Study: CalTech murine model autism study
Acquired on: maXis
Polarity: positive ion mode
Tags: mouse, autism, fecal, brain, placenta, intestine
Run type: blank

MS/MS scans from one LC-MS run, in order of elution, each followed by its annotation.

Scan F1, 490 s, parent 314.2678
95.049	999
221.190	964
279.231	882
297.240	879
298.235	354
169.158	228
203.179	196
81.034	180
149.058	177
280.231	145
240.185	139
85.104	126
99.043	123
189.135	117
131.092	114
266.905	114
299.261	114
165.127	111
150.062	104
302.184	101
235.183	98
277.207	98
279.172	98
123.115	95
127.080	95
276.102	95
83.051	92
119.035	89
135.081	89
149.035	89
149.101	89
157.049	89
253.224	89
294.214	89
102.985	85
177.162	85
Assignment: Composition C18H36NO3+; not identified further. Confidence 0.98.
Assigned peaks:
  81.034 C5H5O+
  95.049 C6H7O+
  99.043 C5H7O2+
  135.081 C9H11O+
  165.127 C11H17O+
  169.158 C11H21O+
  203.179 C15H23+
  221.190 C15H25O+
  279.231 C18H31O2+
  297.240 C18H33O3+
  298.235 C17H32NO3+

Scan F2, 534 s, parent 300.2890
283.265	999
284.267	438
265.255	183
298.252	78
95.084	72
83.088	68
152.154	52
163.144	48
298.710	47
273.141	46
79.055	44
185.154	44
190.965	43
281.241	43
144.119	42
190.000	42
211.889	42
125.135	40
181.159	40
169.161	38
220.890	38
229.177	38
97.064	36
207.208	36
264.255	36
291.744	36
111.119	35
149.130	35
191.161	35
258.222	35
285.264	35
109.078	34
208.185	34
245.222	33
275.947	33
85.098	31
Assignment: Composition C18H38NO2+; not identified further. Confidence 0.99.
Assigned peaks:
  79.055 C6H7+
  185.154 C11H21O2+
  283.265 C18H35O2+

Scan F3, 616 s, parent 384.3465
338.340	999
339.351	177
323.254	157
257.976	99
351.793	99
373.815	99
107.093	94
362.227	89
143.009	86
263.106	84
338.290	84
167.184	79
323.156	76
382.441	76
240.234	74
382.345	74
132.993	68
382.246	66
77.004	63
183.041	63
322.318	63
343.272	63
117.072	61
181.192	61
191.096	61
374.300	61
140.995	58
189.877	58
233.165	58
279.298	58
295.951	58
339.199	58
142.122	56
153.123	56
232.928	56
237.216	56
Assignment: Composition C23H46NO3+; not identified further. Confidence 0.96.
Assigned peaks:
  142.122 C8H16NO+
  338.340 C22H44NO+

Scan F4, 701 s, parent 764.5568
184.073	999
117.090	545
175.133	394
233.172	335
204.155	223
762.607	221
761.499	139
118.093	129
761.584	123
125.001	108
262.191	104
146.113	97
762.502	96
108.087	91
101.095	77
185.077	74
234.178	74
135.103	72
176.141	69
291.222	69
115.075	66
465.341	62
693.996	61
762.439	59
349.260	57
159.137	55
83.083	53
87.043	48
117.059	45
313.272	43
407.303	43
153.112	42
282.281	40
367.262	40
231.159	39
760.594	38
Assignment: Level 3: PC O-36:6 | C44H78NO7P | [M+H]+.
Assigned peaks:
  87.043 C4H7O2+
  101.095 C6H13O+
  115.075 C6H11O2+
  117.090 C6H13O2+
  125.001 C2H6O4P+
  159.137 C9H19O2+
  175.133 C9H19O3+
  184.073 C5H15NO4P+
  313.272 C19H37O3+
